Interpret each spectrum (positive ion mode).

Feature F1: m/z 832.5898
strong (>30%): 184.0730 [C5H15NO4P+] 832.5805 [C48H83NO8P+ precursor]
medium (5-30%): 75.0550 135.0804 [C9H11O+] 185.0713 270.3162 [C18H40N+] 301.2844 355.0719 [C19H16O5P+] 531.4807 [C38H61N+•] 535.4727 [C34H63O4+] 538.4960 [C37H64NO+] 577.1281
weak (<5%): 281.1754 [C16H25O4+]
Call: Lipid: PC 40:7 (C48H82NO8P, [M+H]+). Observed at 562 s.

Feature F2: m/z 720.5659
strong (>30%): 95.0853 [C7H11+] 579.5325 [C37H71O4+]
medium (5-30%): 104.1085 184.0713 240.2419 580.5411
Call: Composition C39H79NO8P+; not identified further. Likely class: Glycerophospholipids. Confidence 1.00. Observed at 409 s.

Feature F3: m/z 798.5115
strong (>30%): 86.0954 [C5H12N+] 121.0471 184.0728 [C5H15NO4P+] 780.5540
medium (5-30%): 60.0809 [C3H10N+] 67.0527 69.0688 [C5H9+] 107.0851 [C8H11+] 184.1930 267.2091 468.3514 546.2853 578.3478 614.4830 615.4346 616.5178 665.4572 739.4587 [C43H66NO7P+•] 764.4575 780.5138 781.5562
Call: phosphatidylcholine; PC 38:10; C46H72NO8P; [M+H]+. Observed at 333 s.

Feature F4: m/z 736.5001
strong (>30%): 99.1154 160.0835 184.0724 [C5H15NO4P+] 736.4910 [C41H71NO8P+ precursor]
medium (5-30%): 187.1084 281.0485 337.3313 348.9347 400.3010 [C29H38N+] 402.9813 433.2255 591.3615
Call: Precursor ion composition C41H71NO8P+; no structure assigned. Observed at 313 s.

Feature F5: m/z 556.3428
strong (>30%): 89.0596 104.1073 [C5H14NO+] 133.0854 184.0724 [C5H15NO4P+]
medium (5-30%): 86.0954 [C5H12N+] 87.0416 97.0270 155.1194 185.1196 227.2041 321.1011 349.2614 371.9047 384.2834 538.3283 [C29H49NO6P+]
weak (<5%): 335.2605
Call: lysophosphatidylcholine; LPC 21:5; C29H50NO7P; [M+H]+. Observed at 197 s.

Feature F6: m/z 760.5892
strong (>30%): 184.0726 [C5H15NO4P+] 760.5865 [C42H83NO8P+ precursor]
medium (5-30%): 89.0595 134.0897 185.0727 186.0802 205.1401 486.3162 [C22H49NO8P+]
weak (<5%): 69.0720 86.0973 [C5H12N+]
Call: Level 3: PC 34:1 | C42H82NO8P | [M+H]+. Only the total of carbons and double bonds is known. Observed at 779 s.

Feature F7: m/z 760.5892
strong (>30%): 184.0739 [C5H15NO4P+] 760.5853 [C42H83NO8P+ precursor]
medium (5-30%): 133.0861 134.0900 175.1129 602.6908 701.5970 743.4310
weak (<5%): 341.1408
Call: [M+H]+ of PC 34:1, C42H82NO8P (rule-based lipid annotation). Only the total of carbons and double bonds is known. Observed at 779 s.

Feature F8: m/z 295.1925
strong (>30%): 137.0594 [C8H9O2+] 277.1804 [C17H25O3+]
medium (5-30%): 111.0439 [C6H7O2+] 231.1774 232.1777 249.1874
weak (<5%): 187.1453 193.0152
Call: Likely formula C17H26O4 ([M+H]+, ion C17H27O4+). Confidence 0.94. Observed at 421 s.

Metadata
Mass spectrometer: 6560 Q-TOF LC/MS
Study design: Untargeted LC-HRMS lipidomics platform applied to zebrafish liver tissue.
Sample: run type: pooled QC
Data set: Lipidomics of zebrafish liver tissues
